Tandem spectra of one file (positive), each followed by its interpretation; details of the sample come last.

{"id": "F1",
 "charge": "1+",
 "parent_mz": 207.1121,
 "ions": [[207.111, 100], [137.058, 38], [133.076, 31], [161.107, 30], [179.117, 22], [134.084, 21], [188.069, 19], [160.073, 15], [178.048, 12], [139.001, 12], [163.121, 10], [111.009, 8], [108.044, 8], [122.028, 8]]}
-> Ion formula C11H15N2O2+; adduct and structure open. Estimated probability 0.98. RT = 0.7 min.
Annotated peaks: 207.111 C11H15N2O2+ precursor; 179.117 C10H15N2O+ (CO lost); 163.121 C10H15N2+ (CO2 lost); 161.107 C10H13N2+ (CH2O2 lost); 137.058 C8H9O2+ (C3H6N2 lost); 134.084 C8H10N2+•; 133.076 C8H9N2+ (C3H6O2 lost); 108.044 C6H6NO+ (C5H9NO lost)

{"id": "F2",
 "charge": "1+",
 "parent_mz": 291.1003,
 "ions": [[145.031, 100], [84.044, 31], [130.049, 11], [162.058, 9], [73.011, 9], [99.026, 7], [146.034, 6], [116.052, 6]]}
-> Ion formula C11H19N2O5S+; adduct and structure open. Likely class: Carboxylic acids and derivatives. Estimated probability 1.00. RT = 1.0 min.
Annotated peaks: 162.058 C6H12NO2S+ (C5H7NO3 lost); 145.031 C6H9O2S+ (C5H10N2O3 lost); 130.049 C5H8NO3+ (C6H11NO2S lost); 116.052 C5H10NS+ (C6H9NO5 lost); 99.026 C5H7S+ (C6H12N2O5 lost); 84.044 C4H6NO+; 73.011 C3H5S+

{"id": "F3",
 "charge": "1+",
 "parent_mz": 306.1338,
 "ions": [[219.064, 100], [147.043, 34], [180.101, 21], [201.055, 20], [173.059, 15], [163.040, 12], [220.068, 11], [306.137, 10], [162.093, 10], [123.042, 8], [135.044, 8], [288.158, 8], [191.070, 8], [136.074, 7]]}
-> Ion formula C16H20NO5+; adduct and structure open. Estimated probability 1.00. RT = 1.1 min.
Annotated peaks: 219.064 C12H11O4+ (C4H9NO lost); 201.055 C12H9O3+ (C4H11NO2 lost); 191.070 C11H11O3+ (C5H9NO2 lost); 180.101 C10H14NO2+ (C6H6O3 lost); 173.059 C11H9O2+ (C5H11NO3 lost); 147.043 C9H7O2+ (C7H13NO3 lost); 136.074 C8H10NO+ (C8H10O4 lost); 135.044 C8H7O2+ (C8H13NO3 lost)

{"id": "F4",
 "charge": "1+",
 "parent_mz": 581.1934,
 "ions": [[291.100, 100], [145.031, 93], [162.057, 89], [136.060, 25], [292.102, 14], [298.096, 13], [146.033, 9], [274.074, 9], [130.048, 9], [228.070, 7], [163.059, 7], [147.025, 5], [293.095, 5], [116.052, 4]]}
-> Ion formula C22H37N4O10S2+; adduct and structure open. Estimated probability 0.95. RT = 1.1 min.
Annotated peaks: 274.074 C11H16NO5S+; 228.070 C6H14NO8+; 162.057 C6H12NO2S+; 145.031 C6H9O2S+; 136.060 C4H10NO4+; 116.052 C5H10NS+

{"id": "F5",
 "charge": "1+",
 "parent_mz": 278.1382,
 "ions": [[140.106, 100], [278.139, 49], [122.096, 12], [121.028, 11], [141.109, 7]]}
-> Likely formula C15H19NO4 ([M+H]+, ion C15H20NO4+). Estimated probability 1.00. RT = 1.4 min.
Annotated peaks: 278.139 C15H20NO4+ precursor; 140.106 C8H14NO+ (C7H6O3 lost); 122.096 C8H12N+ (C7H8O4 lost); 121.028 C7H5O2+ (C8H15NO2 lost)

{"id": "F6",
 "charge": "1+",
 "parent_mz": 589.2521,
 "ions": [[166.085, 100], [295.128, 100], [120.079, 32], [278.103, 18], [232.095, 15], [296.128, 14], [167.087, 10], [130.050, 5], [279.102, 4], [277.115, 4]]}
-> Ion formula C28H37N4O10+; adduct and structure open. Likely class: Carboxylic acids and derivatives. Estimated probability 1.00. RT = 1.4 min.
Annotated peaks: 296.128 C18H18NO3+; 295.128 C14H19N2O5+; 279.102 C18H15O3+; 278.103 C17H14N2O2+•; 232.095 C13H14NO3+; 166.085 C9H12NO2+; 130.050 C5H8NO3+; 120.079 C8H10N+

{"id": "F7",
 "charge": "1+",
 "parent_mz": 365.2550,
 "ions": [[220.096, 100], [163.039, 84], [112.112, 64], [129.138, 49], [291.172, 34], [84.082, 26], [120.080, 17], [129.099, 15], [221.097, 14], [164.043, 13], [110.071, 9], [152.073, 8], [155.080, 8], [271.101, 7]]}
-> Likely formula C19H32N4O3 ([M+H]+, ion C19H33N4O3+). Estimated probability 0.99. RT = 3.0 min.
Possible structures for C19H32N4O3 [M+H]+ (probability): COC(=O)c1ccc(C(=O)NCCCNCCCCNCCCN)cc1: 0.21; NCCCNCCCCNCCCNC(=O)C=Cc1ccc(O)c(O)c1 (in silico): 0.15; none of these: 0.64
Annotated peaks: 220.096 C12H14NO3+ (C7H19N3 lost); 163.039 C9H7O3+; 155.080 C7H11N2O2+; 129.138 C7H17N2+; 120.080 C8H10N+; 112.112 C7H14N+; 110.071 C5H8N3+

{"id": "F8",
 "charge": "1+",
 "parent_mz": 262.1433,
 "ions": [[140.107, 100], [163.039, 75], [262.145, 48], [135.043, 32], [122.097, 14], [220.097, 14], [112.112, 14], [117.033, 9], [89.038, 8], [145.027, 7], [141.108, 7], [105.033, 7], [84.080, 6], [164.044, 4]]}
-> Ion formula C15H20NO3+; adduct and structure open. Estimated probability 0.98. RT = 3.1 min.
Annotated peaks: 262.145 C15H20NO3+ precursor; 220.097 C12H14NO3+ (C3H6 lost); 163.039 C9H7O3+ (C6H13N lost); 140.107 C8H14NO+ (C7H6O2 lost); 135.043 C8H7O2+ (C7H13NO lost); 122.097 C8H12N+ (C7H8O3 lost); 117.033 C8H5O+ (C7H15NO2 lost); 112.112 C7H14N+ (C8H6O3 lost); 105.033 C7H5O+ (C8H15NO2 lost); 89.038 C7H5+ (C8H15NO3 lost); 84.080 C5H10N+ (C10H10O3 lost)

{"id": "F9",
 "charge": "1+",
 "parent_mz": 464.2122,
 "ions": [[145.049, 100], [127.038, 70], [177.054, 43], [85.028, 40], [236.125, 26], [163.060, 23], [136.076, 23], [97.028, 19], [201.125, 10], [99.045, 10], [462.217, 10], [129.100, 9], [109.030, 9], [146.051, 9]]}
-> Ion formula C20H34NO11+; adduct and structure open. Estimated probability 0.99. RT = 3.2 min.
Annotated peaks: 177.054 C10H9O3+; 163.060 C6H11O5+; 145.049 C6H9O4+; 127.038 C6H7O3+; 97.028 C5H5O2+; 85.028 C4H5O2+

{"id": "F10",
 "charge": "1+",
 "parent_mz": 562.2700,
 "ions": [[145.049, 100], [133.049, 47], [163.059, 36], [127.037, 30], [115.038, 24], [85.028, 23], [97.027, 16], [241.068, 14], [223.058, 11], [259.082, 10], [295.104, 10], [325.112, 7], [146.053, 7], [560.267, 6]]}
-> Likely formula C22H40O15 ([M+NH4]+, ion C22H44NO15+). Estimated probability 0.96. RT = 3.2 min.
Annotated peaks: 325.112 C12H21O10+; 259.082 C14H13NO4+•; 241.068 C11H13O6+; 223.058 C11H11O5+; 163.059 C6H11O5+; 145.049 C6H9O4+; 133.049 C5H9O4+; 115.038 C5H7O3+; 97.027 C5H5O2+; 85.028 C4H5O2+

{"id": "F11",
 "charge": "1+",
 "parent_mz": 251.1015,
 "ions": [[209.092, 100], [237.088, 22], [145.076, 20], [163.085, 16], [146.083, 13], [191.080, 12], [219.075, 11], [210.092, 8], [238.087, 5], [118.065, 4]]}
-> Likely formula C12H14N2O4 ([M+H]+, ion C12H15N2O4+). Estimated probability 0.99. RT = 3.3 min.
Possible structures for C12H14N2O4 [M+H]+ (probability): COC(=O)c1cc(N2CCCC2C(=O)O)ccn1: 0.17; COC(=O)c1ccc(N2CCCC2C(=O)O)cn1 (in silico): 0.13; none of these: 0.70
Annotated peaks: 219.075 C11H11N2O3+ (CH4O lost); 209.092 C10H13N2O3+ (C2H2O lost); 191.080 C10H11N2O2+ (C2H4O2 lost); 163.085 C9H11N2O+ (C3H4O3 lost); 146.083 C9H10N2+•; 145.076 C9H9N2+ (C3H6O4 lost); 118.065 C8H8N+ (C4H7NO4 lost)

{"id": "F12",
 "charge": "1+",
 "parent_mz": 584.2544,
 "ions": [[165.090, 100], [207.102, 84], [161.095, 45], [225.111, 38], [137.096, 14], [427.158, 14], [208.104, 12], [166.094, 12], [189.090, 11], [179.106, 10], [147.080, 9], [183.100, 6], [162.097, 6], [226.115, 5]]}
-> Likely formula C24H38O15 ([M+NH4]+, ion C24H42NO15+). Estimated probability 0.98. RT = 3.4 min.
Annotated peaks: 225.111 C12H17O4+; 207.102 C12H15O3+; 189.090 C12H13O2+; 183.100 C10H15O3+; 179.106 C11H15O2+; 165.090 C10H13O2+; 161.095 C11H13O+; 147.080 C10H11O+; 137.096 C9H13O+

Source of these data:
Source given for the study: food metagenome
Instrument: maXis
Preparation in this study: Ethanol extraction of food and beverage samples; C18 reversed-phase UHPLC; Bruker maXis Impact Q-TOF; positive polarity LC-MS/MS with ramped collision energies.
Material: food and beverage
Extract: ethanol
Method: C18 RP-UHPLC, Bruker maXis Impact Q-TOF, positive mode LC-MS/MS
Data set: Global Foodomics dataset 3500
Keywords: food
